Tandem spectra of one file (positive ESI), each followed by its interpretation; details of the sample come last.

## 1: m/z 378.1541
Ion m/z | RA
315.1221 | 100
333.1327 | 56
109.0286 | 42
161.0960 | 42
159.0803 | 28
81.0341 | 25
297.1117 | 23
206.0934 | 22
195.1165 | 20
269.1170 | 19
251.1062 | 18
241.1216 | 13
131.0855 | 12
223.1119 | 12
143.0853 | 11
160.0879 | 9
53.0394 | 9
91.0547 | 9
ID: Ion C19H24NO7+, likely [M+NH4]+ of C19H20O7; structure open. Confidence 0.99. Collision energy 27.5.
Annotated peaks: 53.0394 = C4H5+; 81.0341 = C5H5O+; 91.0547 = C7H7+; 109.0286 = C6H5O2+; 131.0855 = C10H11+; 143.0853 = C11H11+; 159.0803 = C11H11O+; 161.0960 = C11H13O+; 195.1165 = C15H15+; 206.0934 = C12H14O3+•; 223.1119 = C16H15O+; 241.1216 = C16H17O2+; 251.1062 = C17H15O2+; 269.1170 = C17H17O3+; 297.1117 = C18H17O4+ (CH7NO3 lost); 315.1221 = C18H19O5+ (CH5NO2 lost); 333.1327 = C18H21O6+ (CH3NO lost)

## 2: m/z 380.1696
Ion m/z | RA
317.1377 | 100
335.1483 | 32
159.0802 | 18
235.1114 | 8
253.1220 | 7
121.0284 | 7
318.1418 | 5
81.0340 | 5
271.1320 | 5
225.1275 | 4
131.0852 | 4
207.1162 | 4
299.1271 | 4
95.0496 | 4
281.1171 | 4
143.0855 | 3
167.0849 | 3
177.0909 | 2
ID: Ion C19H26NO7+, likely [M+NH4]+ of C19H22O7; structure open. Confidence 0.99. Collision energy 27.5.
Annotated peaks: 81.0340 = C5H5O+; 121.0284 = C7H5O2+; 131.0852 = C10H11+; 159.0802 = C11H11O+; 207.1162 = C16H15+; 225.1275 = C16H17O+; 235.1114 = C17H15O+; 253.1220 = C17H17O2+; 271.1320 = C17H19O3+; 299.1271 = C18H19O4+ (CH7NO3 lost); 317.1377 = C18H21O5+ (CH5NO2 lost); 335.1483 = C18H23O6+ (CH3NO lost)
Ranked candidates for C19H22O7 [M+NH4]+: 44% Diosbulbin C, CC12CC(c3ccoc3)OC13CC(OC3=O)C1C(C(=O)O)CC(O)CC12; 19% Diosbulbin L, CC12CC(c3ccoc3)OC(=O)C1CC(=O)C1C(C(=O)O)CC(O)CC12; 11% CC12CC(c3ccoc3)OC(=O)C1(O)CC1OC(=O)C3CC(O)CC2C13; 26% other

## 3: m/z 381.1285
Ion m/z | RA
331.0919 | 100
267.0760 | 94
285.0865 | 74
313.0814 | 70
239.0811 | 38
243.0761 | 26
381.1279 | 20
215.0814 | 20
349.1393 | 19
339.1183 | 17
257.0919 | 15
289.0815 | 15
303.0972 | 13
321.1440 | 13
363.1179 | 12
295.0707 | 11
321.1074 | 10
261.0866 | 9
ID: Ion C17H21N2O8+, likely [M+H]+ of C17H20N2O8; structure open. Confidence 0.87. Collision energy 27.5.
Annotated peaks: 215.0814 = C12H11N2O2+; 239.0811 = C14H11N2O2+; 243.0761 = C13H11N2O3+; 257.0919 = C14H13N2O3+; 261.0866 = C13H13N2O4+; 267.0760 = C15H11N2O3+; 285.0865 = C15H13N2O4+ (C2H8O4 lost); 289.0815 = C14H13N2O5+ (C3H8O3 lost); 295.0707 = C16H11N2O4+ (CH10O4 lost); 303.0972 = C15H15N2O5+ (C2H6O3 lost); 313.0814 = C16H13N2O5+ (CH8O3 lost); 321.1074 = C15H17N2O6+ (C2H4O2 lost); 331.0919 = C16H15N2O6+ (CH6O2 lost); 339.1183 = C15H19N2O7+ (C2H2O lost); 363.1179 = C17H19N2O7+ (H2O lost); 381.1279 = precursor

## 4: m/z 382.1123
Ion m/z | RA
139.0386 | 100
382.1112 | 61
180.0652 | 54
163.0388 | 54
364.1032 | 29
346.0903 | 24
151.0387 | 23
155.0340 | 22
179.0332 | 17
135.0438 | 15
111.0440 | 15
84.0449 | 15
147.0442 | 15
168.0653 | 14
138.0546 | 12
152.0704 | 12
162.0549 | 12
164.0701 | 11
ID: Tentative composition C17H20NO9+. Confidence 0.89. Collision energy 27.5.
Annotated peaks: 84.0449 = C4H6NO+; 111.0440 = C6H7O2+; 135.0438 = C8H7O2+; 138.0546 = C7H8NO2+; 139.0386 = C7H7O3+; 147.0442 = C9H7O2+; 151.0387 = C8H7O3+; 152.0704 = C8H10NO2+; 155.0340 = C7H7O4+; 162.0549 = C9H8NO2+; 163.0388 = C9H7O3+; 164.0701 = C9H10NO2+; 168.0653 = C8H10NO3+; 179.0332 = C9H7O4+; 180.0652 = C9H10NO3+; 364.1032 = C17H18NO8+ (H2O lost); 382.1112 = precursor

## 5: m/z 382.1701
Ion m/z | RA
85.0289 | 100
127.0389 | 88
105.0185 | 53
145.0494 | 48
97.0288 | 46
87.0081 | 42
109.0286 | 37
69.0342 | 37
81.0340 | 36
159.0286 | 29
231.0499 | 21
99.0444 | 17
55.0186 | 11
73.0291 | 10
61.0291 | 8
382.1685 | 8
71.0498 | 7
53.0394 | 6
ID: Ion C15H28NO10+, likely [M+NH4]+ of C15H24O10; structure open. Confidence 0.90. Collision energy 27.5.
Annotated peaks: 53.0394 = C4H5+; 55.0186 = C3H3O+; 61.0291 = C2H5O2+; 69.0342 = C4H5O+; 71.0498 = C4H7O+; 73.0291 = C3H5O2+; 81.0340 = C5H5O+; 85.0289 = C4H5O2+; 87.0081 = C3H3O3+; 97.0288 = C5H5O2+; 99.0444 = C5H7O2+; 105.0185 = C3H5O4+; 109.0286 = C6H5O2+; 127.0389 = C6H7O3+; 145.0494 = C6H9O4+; 159.0286 = C6H7O5+; 382.1685 = precursor
Ranked candidates for C15H24O10 [M+NH4]+: 20% CCCCCC(=O)OC1OC(COC(=O)CC(=O)O)C(O)C(O)C1O (in silico); 80% other

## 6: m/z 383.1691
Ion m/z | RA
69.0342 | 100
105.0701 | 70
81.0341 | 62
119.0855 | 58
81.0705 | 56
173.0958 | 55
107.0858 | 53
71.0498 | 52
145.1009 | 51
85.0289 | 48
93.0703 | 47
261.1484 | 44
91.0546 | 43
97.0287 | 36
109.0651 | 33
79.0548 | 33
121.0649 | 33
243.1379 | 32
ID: Composition C19H27O8+; not identified further. Confidence 0.93. Collision energy 27.5.
Annotated peaks: 69.0342 = C4H5O+; 71.0498 = C4H7O+; 79.0548 = C6H7+; 81.0341 = C5H5O+; 81.0705 = C6H9+; 85.0289 = C4H5O2+; 91.0546 = C7H7+; 93.0703 = C7H9+; 97.0287 = C5H5O2+; 105.0701 = C8H9+; 107.0858 = C8H11+; 109.0651 = C7H9O+; 119.0855 = C9H11+; 121.0649 = C8H9O+; 145.1009 = C11H13+; 173.0958 = C12H13O+; 243.1379 = C16H19O2+; 261.1484 = C16H21O3+

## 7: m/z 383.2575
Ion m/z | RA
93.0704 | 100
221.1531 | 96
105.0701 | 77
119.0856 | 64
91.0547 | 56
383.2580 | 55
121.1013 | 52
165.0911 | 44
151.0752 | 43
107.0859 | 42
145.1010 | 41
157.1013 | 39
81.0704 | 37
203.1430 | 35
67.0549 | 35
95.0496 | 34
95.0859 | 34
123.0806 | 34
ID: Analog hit: 5-[2-(furan-3-yl)ethyl]-8-hydroxy-5,6,8a-trimethyl-3,4,4a,6,7,8-hexahydronaphthalene-1-carboxylic acid | CC1CC(O)C2(C)C(C(=O)O)=CCCC2C1(C)CCc1ccoc1 | [M+H-H2O]+ | delta +68.0626 | +C5H8. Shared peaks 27, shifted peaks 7. Ion formula C25H35O3+. The scaffold is a hypothesis. Collision energy 27.5.
Annotated peaks: 67.0549 = C5H7+; 81.0704 = C6H9+; 91.0547 = C7H7+; 93.0704 = C7H9+; 95.0496 = C6H7O+; 95.0859 = C7H11+; 105.0701 = C8H9+; 107.0859 = C8H11+; 119.0856 = C9H11+; 121.1013 = C9H13+; 123.0806 = C8H11O+; 145.1010 = C11H13+; 157.1013 = C12H13+; 203.1430 = C14H19O+; 383.2580 = precursor

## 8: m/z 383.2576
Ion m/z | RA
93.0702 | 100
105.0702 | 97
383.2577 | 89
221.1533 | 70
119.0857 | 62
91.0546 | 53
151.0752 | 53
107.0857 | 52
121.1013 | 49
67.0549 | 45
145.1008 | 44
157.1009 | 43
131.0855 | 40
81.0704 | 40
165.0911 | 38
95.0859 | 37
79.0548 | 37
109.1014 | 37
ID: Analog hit: 5-[2-(furan-3-yl)ethyl]-8-hydroxy-5,6,8a-trimethyl-3,4,4a,6,7,8-hexahydronaphthalene-1-carboxylic acid | CC1CC(O)C2(C)C(C(=O)O)=CCCC2C1(C)CCc1ccoc1 | [M+H-H2O]+ | delta +68.0626 | +C5H8. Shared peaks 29, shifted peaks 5. That gives C25H35O3+. The scaffold is a hypothesis. Collision energy 27.5.
Annotated peaks: 67.0549 = C5H7+; 79.0548 = C6H7+; 81.0704 = C6H9+; 91.0546 = C7H7+; 93.0702 = C7H9+; 95.0859 = C7H11+; 105.0702 = C8H9+; 107.0857 = C8H11+; 109.1014 = C8H13+; 119.0857 = C9H11+; 121.1013 = C9H13+; 131.0855 = C10H11+; 145.1008 = C11H13+; 157.1009 = C12H13+; 383.2577 = precursor

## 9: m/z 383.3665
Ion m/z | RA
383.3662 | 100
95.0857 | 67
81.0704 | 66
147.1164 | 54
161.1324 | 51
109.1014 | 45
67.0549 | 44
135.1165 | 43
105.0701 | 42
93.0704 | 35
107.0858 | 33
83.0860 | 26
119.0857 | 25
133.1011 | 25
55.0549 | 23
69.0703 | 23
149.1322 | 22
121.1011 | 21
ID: Composition C28H47+; not identified further. Class: Steroids and steroid derivatives. Confidence 1.00. Collision energy 27.5.
Annotated peaks: 55.0549 = C4H7+; 67.0549 = C5H7+; 69.0703 = C5H9+; 81.0704 = C6H9+; 83.0860 = C6H11+; 93.0704 = C7H9+; 95.0857 = C7H11+; 105.0701 = C8H9+; 107.0858 = C8H11+; 109.1014 = C8H13+; 119.0857 = C9H11+; 121.1011 = C9H13+; 133.1011 = C10H13+; 135.1165 = C10H15+; 147.1164 = C11H15+; 149.1322 = C11H17+; 161.1324 = C12H17+; 383.3662 = precursor
Ranked candidates: 26% Campesterol, CC(C)C(C)CCC(C)C1CCC2C3CC=C4CC(O)CCC4(C)C3CCC12C as [M+H-H2O]+; 4% 6alpha-hydroxycampestanol, CC(C)C(C)CCC(C)C1CCC2C3CC(O)C4CC(O)CCC4(C)C3CCC12C as [M+H-2H2O]+; 70% other

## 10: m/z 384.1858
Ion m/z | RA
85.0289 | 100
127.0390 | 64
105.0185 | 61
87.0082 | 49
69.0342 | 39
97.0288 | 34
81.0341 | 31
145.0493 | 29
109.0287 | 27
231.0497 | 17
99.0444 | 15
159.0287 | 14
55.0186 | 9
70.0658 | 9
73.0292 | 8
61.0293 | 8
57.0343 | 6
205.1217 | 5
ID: Ion C15H30NO10+, likely [M+NH4]+ of C15H26O10; structure open. Class: Organooxygen compounds. Confidence 0.98. Collision energy 27.5.
Annotated peaks: 55.0186 = C3H3O+; 57.0343 = C3H5O+; 61.0293 = C2H5O2+; 69.0342 = C4H5O+; 73.0292 = C3H5O2+; 81.0341 = C5H5O+; 85.0289 = C4H5O2+; 87.0082 = C3H3O3+; 97.0288 = C5H5O2+; 99.0444 = C5H7O2+; 105.0185 = C3H5O4+; 109.0287 = C6H5O2+; 127.0390 = C6H7O3+; 145.0493 = C6H9O4+; 159.0287 = C6H7O5+; 205.1217 = C13H17O2+
Ranked candidates for C15H26O10 [M+NH4]+: 19% CCCCOCCOC1OC(COC(=O)CC(=O)O)C(O)C(O)C1O (in silico); 81% other

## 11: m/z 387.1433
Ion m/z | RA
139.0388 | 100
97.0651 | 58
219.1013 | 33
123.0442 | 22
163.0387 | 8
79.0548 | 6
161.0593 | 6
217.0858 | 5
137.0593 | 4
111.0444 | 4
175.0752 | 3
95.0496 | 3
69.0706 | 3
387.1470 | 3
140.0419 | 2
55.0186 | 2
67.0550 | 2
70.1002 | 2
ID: Ion C21H23O7+, likely [M+H]+ of C21H22O7; structure open. Confidence 0.85. Collision energy 27.5.
Annotated peaks: 79.0548 = C6H7+; 97.0651 = C6H9O+; 111.0444 = C6H7O2+; 123.0442 = C7H7O2+; 137.0593 = C8H9O2+; 139.0388 = C7H7O3+; 161.0593 = C10H9O2+; 163.0387 = C9H7O3+; 217.0858 = C13H13O3+; 219.1013 = C13H15O3+; 387.1470 = precursor

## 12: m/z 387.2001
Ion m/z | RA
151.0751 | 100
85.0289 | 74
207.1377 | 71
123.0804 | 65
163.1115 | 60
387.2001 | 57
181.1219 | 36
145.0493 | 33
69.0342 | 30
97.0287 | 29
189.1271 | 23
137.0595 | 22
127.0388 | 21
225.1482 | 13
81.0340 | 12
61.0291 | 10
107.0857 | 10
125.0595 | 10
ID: Composition C19H31O8+; not identified further. Confidence 0.98. Collision energy 27.5.
Annotated peaks: 61.0291 = C2H5O2+; 69.0342 = C4H5O+; 81.0340 = C5H5O+; 85.0289 = C4H5O2+; 97.0287 = C5H5O2+; 107.0857 = C8H11+; 123.0804 = C8H11O+; 125.0595 = C7H9O2+; 127.0388 = C6H7O3+; 137.0595 = C8H9O2+; 145.0493 = C6H9O4+; 151.0751 = C9H11O2+; 163.1115 = C11H15O+; 181.1219 = C11H17O2+; 189.1271 = C13H17O+; 207.1377 = C13H19O2+; 225.1482 = C13H21O3+; 387.2001 = precursor

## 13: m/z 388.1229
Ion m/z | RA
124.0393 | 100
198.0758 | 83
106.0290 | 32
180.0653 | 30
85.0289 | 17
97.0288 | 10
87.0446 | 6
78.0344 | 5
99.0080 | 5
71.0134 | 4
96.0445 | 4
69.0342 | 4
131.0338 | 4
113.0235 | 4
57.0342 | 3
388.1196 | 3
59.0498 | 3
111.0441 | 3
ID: Composition C16H22NO10+; not identified further. Confidence 0.96. Collision energy 27.5.
Annotated peaks: 71.0134 = C3H3O2+; 78.0344 = C5H4N+; 85.0289 = C4H5O2+; 87.0446 = C4H7O2+; 96.0445 = C5H6NO+; 97.0288 = C5H5O2+; 99.0080 = C4H3O3+; 106.0290 = C6H4NO+; 124.0393 = C6H6NO2+; 180.0653 = C9H10NO3+; 198.0758 = C9H12NO4+; 388.1196 = precursor

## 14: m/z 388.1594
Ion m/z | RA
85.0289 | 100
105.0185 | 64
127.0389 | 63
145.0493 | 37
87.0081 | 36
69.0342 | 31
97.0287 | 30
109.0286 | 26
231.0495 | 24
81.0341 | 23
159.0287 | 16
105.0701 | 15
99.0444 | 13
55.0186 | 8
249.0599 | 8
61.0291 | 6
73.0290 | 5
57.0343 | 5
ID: Ion C17H26NO9+, likely [M+NH4]+ of C17H22O9; structure open. Class: Organooxygen compounds. Confidence 0.99. Collision energy 27.5.
Annotated peaks: 55.0186 = C3H3O+; 57.0343 = C3H5O+; 61.0291 = C2H5O2+; 69.0342 = C4H5O+; 73.0290 = C3H5O2+; 81.0341 = C5H5O+; 85.0289 = C4H5O2+; 87.0081 = C3H3O3+; 97.0287 = C5H5O2+; 99.0444 = C5H7O2+; 105.0185 = C3H5O4+; 105.0701 = C8H9+; 109.0286 = C6H5O2+; 127.0389 = C6H7O3+; 145.0493 = C6H9O4+; 159.0287 = C6H7O5+; 231.0495 = C9H11O7+; 249.0599 = C9H13O8+
Ranked candidates for C17H22O9 [M+NH4]+: 15% O=C(O)CC(=O)OCC1OC(OCCc2ccccc2)C(O)C(O)C1O (in silico); 85% other

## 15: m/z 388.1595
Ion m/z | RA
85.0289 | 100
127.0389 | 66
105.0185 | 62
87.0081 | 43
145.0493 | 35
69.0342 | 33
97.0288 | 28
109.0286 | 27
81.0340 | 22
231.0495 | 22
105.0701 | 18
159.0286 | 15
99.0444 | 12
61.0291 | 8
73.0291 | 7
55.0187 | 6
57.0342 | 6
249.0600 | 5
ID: Ion C17H26NO9+, likely [M+NH4]+ of C17H22O9; structure open. Confidence 0.99. Collision energy 27.5.
Annotated peaks: 55.0187 = C3H3O+; 57.0342 = C3H5O+; 61.0291 = C2H5O2+; 69.0342 = C4H5O+; 73.0291 = C3H5O2+; 81.0340 = C5H5O+; 85.0289 = C4H5O2+; 87.0081 = C3H3O3+; 97.0288 = C5H5O2+; 99.0444 = C5H7O2+; 105.0185 = C3H5O4+; 105.0701 = C8H9+; 109.0286 = C6H5O2+; 127.0389 = C6H7O3+; 145.0493 = C6H9O4+; 159.0286 = C6H7O5+; 231.0495 = C9H11O7+; 249.0600 = C9H13O8+
Ranked candidates for C17H22O9 [M+NH4]+: 15% O=C(O)CC(=O)OCC1OC(OCCc2ccccc2)C(O)C(O)C1O (in silico); 85% other

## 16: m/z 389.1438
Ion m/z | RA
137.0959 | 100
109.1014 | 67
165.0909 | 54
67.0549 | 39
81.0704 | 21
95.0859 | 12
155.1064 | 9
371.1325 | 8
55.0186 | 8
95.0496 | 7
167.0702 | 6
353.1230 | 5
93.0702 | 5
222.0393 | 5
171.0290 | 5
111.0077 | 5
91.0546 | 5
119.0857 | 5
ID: Ion C17H25O10+, likely [M+H]+ of C17H24O10; structure open. Confidence 0.84. Collision energy 27.5.
Annotated peaks: 55.0186 = C3H3O+; 67.0549 = C5H7+; 81.0704 = C6H9+; 91.0546 = C7H7+; 93.0702 = C7H9+; 95.0496 = C6H7O+; 95.0859 = C7H11+; 109.1014 = C8H13+; 111.0077 = C5H3O3+; 119.0857 = C9H11+; 137.0959 = C9H13O+; 155.1064 = C9H15O2+; 165.0909 = C10H13O2+; 167.0702 = C9H11O3+; 171.0290 = C7H7O5+; 353.1230 = C17H21O8+ (2 H2O lost); 371.1325 = C17H23O9+ (H2O lost)

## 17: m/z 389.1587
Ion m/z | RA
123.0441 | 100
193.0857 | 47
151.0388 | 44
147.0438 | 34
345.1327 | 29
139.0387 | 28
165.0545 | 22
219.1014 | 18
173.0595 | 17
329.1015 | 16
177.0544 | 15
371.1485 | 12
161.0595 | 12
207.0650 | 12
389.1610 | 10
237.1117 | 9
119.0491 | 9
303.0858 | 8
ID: Composition C21H25O7+; not identified further. Confidence 0.98. Collision energy 27.5.
Annotated peaks: 119.0491 = C8H7O+; 123.0441 = C7H7O2+; 139.0387 = C7H7O3+; 147.0438 = C9H7O2+; 151.0388 = C8H7O3+; 161.0595 = C10H9O2+; 165.0545 = C9H9O3+; 173.0595 = C11H9O2+; 177.0544 = C10H9O3+; 193.0857 = C11H13O3+; 207.0650 = C11H11O4+; 219.1014 = C13H15O3+; 237.1117 = C13H17O4+; 303.0858 = C16H15O6+ (C5H10O lost); 329.1015 = C18H17O6+ (C3H8O lost); 345.1327 = C19H21O6+ (C2H4O lost); 371.1485 = C21H23O6+ (H2O lost); 389.1610 = precursor

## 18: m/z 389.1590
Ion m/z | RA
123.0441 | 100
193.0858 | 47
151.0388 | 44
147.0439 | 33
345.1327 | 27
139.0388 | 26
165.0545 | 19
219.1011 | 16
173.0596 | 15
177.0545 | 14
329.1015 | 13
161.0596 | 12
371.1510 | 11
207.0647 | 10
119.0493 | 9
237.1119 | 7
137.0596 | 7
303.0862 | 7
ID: Ion C21H25O7+, likely [M+H]+ of C21H24O7; structure open. Confidence 0.74. Collision energy 27.5.
Annotated peaks: 119.0493 = C8H7O+; 123.0441 = C7H7O2+; 137.0596 = C8H9O2+; 139.0388 = C7H7O3+; 147.0439 = C9H7O2+; 151.0388 = C8H7O3+; 161.0596 = C10H9O2+; 165.0545 = C9H9O3+; 173.0596 = C11H9O2+; 177.0545 = C10H9O3+; 193.0858 = C11H13O3+; 207.0647 = C11H11O4+; 219.1011 = C13H15O3+; 237.1119 = C13H17O4+; 303.0862 = C16H15O6+ (C5H10O lost); 329.1015 = C18H17O6+ (C3H8O lost); 345.1327 = C19H21O6+ (C2H4O lost)

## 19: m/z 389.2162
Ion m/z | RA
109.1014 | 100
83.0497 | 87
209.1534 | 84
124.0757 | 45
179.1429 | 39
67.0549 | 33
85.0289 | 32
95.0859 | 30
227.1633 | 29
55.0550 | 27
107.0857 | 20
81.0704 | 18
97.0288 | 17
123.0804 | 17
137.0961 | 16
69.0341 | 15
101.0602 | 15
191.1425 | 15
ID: Ion C19H33O8+, likely [M+H]+ of C19H32O8; structure open. Confidence 0.95. Collision energy 27.5.
Annotated peaks: 55.0550 = C4H7+; 67.0549 = C5H7+; 69.0341 = C4H5O+; 81.0704 = C6H9+; 83.0497 = C5H7O+; 85.0289 = C4H5O2+; 95.0859 = C7H11+; 97.0288 = C5H5O2+; 101.0602 = C5H9O2+; 107.0857 = C8H11+; 109.1014 = C8H13+; 123.0804 = C8H11O+; 137.0961 = C9H13O+; 179.1429 = C12H19O+; 191.1425 = C13H19O+; 209.1534 = C13H21O2+; 227.1633 = C13H23O3+

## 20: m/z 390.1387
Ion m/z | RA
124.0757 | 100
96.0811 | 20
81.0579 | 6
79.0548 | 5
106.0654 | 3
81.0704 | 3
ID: Composition C16H24NO10+; not identified further. Confidence 0.95. Collision energy 27.5.
Annotated peaks: 79.0548 = C6H7+; 96.0811 = C6H10N+; 124.0757 = C7H10NO+

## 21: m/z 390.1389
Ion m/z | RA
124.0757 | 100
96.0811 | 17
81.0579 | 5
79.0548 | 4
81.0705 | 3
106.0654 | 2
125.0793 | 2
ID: Composition C16H24NO10+; not identified further. Confidence 0.95. Collision energy 27.5.
Annotated peaks: 79.0548 = C6H7+; 96.0811 = C6H10N+; 124.0757 = C7H10NO+

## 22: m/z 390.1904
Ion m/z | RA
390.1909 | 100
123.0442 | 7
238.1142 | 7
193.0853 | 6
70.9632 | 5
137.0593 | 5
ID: Composition C21H28NO6+; not identified further. Confidence 0.92. Collision energy 27.5.
Annotated peaks: 123.0442 = C7H7O2+; 137.0593 = C8H9O2+; 193.0853 = C11H13O3+; 390.1909 = precursor

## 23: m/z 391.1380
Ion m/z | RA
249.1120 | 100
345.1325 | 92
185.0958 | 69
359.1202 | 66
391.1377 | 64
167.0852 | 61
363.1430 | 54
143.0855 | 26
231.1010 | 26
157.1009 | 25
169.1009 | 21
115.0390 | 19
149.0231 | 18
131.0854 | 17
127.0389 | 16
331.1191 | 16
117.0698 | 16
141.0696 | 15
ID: Composition C20H23O8+; not identified further. Confidence 0.98. Collision energy 27.5.
Annotated peaks: 115.0390 = C5H7O3+; 117.0698 = C9H9+; 127.0389 = C6H7O3+; 131.0854 = C10H11+; 141.0696 = C11H9+; 143.0855 = C11H11+; 149.0231 = C8H5O3+; 157.1009 = C12H13+; 167.0852 = C13H11+; 169.1009 = C13H13+; 185.0958 = C13H13O+; 231.1010 = C14H15O3+; 249.1120 = C14H17O4+; 345.1325 = C19H21O6+ (CH2O2 lost); 363.1430 = C19H23O7+ (CO lost); 391.1377 = precursor

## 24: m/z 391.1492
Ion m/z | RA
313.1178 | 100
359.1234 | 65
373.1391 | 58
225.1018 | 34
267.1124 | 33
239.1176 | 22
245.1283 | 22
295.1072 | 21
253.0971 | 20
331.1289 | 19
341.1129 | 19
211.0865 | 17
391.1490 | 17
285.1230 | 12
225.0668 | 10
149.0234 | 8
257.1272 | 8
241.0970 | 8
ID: Ion C19H23N2O7+, likely [M+H]+ of C19H22N2O7; structure open. Confidence 0.83. Collision energy 27.5.
Annotated peaks: 149.0234 = C8H5O3+; 211.0865 = C13H11N2O+; 225.1018 = C14H13N2O+; 239.1176 = C15H15N2O+; 241.0970 = C14H13N2O2+; 245.1283 = C14H17N2O2+; 253.0971 = C15H13N2O2+; 257.1272 = C15H17N2O2+; 267.1124 = C16H15N2O2+; 285.1230 = C16H17N2O3+; 295.1072 = C17H15N2O3+ (C2H8O4 lost); 313.1178 = C17H17N2O4+ (C2H6O3 lost); 331.1289 = C17H19N2O5+ (C2H4O2 lost); 341.1129 = C18H17N2O5+ (CH6O2 lost); 359.1234 = C18H19N2O6+ (CH4O lost); 373.1391 = C19H21N2O6+ (H2O lost); 391.1490 = precursor
Ranked candidates for C19H22N2O7 [M+H]+: 16% Cc1c(C=O)[nH]c(Cc2[nH]c(C(=O)O)c(C)c2CCC(=O)O)c1CCC(=O)O; 84% other

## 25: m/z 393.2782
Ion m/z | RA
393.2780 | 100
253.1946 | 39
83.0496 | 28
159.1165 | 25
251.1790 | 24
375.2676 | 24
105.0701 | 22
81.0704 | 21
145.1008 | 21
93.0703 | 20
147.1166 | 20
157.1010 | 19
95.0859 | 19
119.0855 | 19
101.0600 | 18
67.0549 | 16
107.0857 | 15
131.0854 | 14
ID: Ion C27H37O2+, likely [M+H-2H2O]+ of C27H40O4; structure open. Confidence 0.84. Collision energy 27.5.
Annotated peaks: 67.0549 = C5H7+; 81.0704 = C6H9+; 83.0496 = C5H7O+; 93.0703 = C7H9+; 95.0859 = C7H11+; 101.0600 = C5H9O2+; 105.0701 = C8H9+; 107.0857 = C8H11+; 119.0855 = C9H11+; 131.0854 = C10H11+; 145.1008 = C11H13+; 147.1166 = C11H15+; 157.1010 = C12H13+; 159.1165 = C12H15+; 251.1790 = C19H23+; 253.1946 = C19H25+; 375.2676 = C27H35O+ (H2O lost); 393.2780 = precursor
Ranked candidates: 7% C=C1C(=CC=C2CCCC3(C)C2CCC3C(C)CC#CC(C)(O)CO)CC(O)CC1O as [M+H-2H2O]+; 4% C=C1C(=CC=C2CCCC3(C)C(C(C)CC#CC(C)(C)O)=CCC23)CC(O)CC1O as [M+H-H2O]+; 89% other

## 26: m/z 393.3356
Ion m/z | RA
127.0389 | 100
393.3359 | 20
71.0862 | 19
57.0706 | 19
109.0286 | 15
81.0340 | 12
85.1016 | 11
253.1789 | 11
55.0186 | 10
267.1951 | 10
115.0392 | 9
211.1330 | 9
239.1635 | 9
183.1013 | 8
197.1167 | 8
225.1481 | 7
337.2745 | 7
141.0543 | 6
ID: Composition C25H45O3+; not identified further. Confidence 0.99. Collision energy 27.5.
Annotated peaks: 55.0186 = C3H3O+; 57.0706 = C4H9+; 71.0862 = C5H11+; 81.0340 = C5H5O+; 85.1016 = C6H13+; 109.0286 = C6H5O2+; 115.0392 = C5H7O3+; 127.0389 = C6H7O3+; 141.0543 = C7H9O3+; 183.1013 = C10H15O3+; 197.1167 = C11H17O3+; 211.1330 = C12H19O3+; 225.1481 = C13H21O3+; 239.1635 = C14H23O3+; 253.1789 = C15H25O3+; 267.1951 = C16H27O3+; 337.2745 = C21H37O3+ (C4H8 lost); 393.3359 = precursor

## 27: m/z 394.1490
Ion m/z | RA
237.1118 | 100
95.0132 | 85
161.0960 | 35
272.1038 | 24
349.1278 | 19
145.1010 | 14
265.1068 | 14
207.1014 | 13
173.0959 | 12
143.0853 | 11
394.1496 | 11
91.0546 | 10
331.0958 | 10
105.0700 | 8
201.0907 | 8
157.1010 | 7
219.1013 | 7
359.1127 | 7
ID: Tentative composition C19H24NO8+. Confidence 0.81. Collision energy 27.5.
Annotated peaks: 91.0546 = C7H7+; 95.0132 = C5H3O2+; 105.0700 = C8H9+; 143.0853 = C11H11+; 145.1010 = C11H13+; 157.1010 = C12H13+; 161.0960 = C11H13O+; 173.0959 = C12H13O+; 201.0907 = C13H13O2+; 207.1014 = C12H15O3+; 219.1013 = C13H15O3+; 237.1118 = C13H17O4+; 265.1068 = C14H17O5+; 272.1038 = C16H16O4+•; 349.1278 = C18H21O7+ (CH3NO lost); 359.1127 = C19H19O7+ (H2O + NH3 lost); 394.1496 = precursor

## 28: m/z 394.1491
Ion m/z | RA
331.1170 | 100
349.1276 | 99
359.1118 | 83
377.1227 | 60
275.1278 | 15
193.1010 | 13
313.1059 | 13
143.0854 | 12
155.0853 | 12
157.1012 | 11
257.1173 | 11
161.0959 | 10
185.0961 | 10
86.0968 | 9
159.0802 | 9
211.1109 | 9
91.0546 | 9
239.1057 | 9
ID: Composition C19H24NO8+; not identified further. Confidence 1.00. Collision energy 27.5.
Annotated peaks: 91.0546 = C7H7+; 143.0854 = C11H11+; 155.0853 = C12H11+; 157.1012 = C12H13+; 159.0802 = C11H11O+; 161.0959 = C11H13O+; 185.0961 = C13H13O+; 193.1010 = C15H13+; 211.1109 = C15H15O+; 239.1057 = C16H15O2+; 257.1173 = C16H17O3+; 275.1278 = C16H19O4+; 313.1059 = C18H17O5+ (CH7NO3 lost); 331.1170 = C18H19O6+ (CH5NO2 lost); 349.1276 = C18H21O7+ (CH3NO lost); 359.1118 = C19H19O7+ (H2O + NH3 lost); 377.1227 = C19H21O8+ (NH3 lost)

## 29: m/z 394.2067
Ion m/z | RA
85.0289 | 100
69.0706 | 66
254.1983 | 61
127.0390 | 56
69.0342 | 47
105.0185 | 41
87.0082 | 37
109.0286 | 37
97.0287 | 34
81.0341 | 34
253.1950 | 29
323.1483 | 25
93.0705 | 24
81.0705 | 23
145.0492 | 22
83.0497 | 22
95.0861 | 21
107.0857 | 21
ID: Ion C17H32NO9+, likely [M+NH4]+ of C17H28O9; structure open. Confidence 0.93. Collision energy 27.5.
Annotated peaks: 69.0342 = C4H5O+; 69.0706 = C5H9+; 81.0341 = C5H5O+; 81.0705 = C6H9+; 83.0497 = C5H7O+; 85.0289 = C4H5O2+; 87.0082 = C3H3O3+; 93.0705 = C7H9+; 95.0861 = C7H11+; 97.0287 = C5H5O2+; 105.0185 = C3H5O4+; 107.0857 = C8H11+; 109.0286 = C6H5O2+; 127.0390 = C6H7O3+; 145.0492 = C6H9O4+; 323.1483 = C17H23O6+ (H9NO3 lost)
Ranked candidates for C17H28O9 [M+NH4]+: 14% C=CCCCCCCOC1OC(COC(=O)CC(=O)O)C(O)C(O)C1O (in silico); 86% other

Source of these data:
Organism listed for the study: Dioscorea bulbifera
Acquired on: Q Exactive
Study: Reference metabolome of Dioscorea bulbifera, several tissues, redundant spectra removed
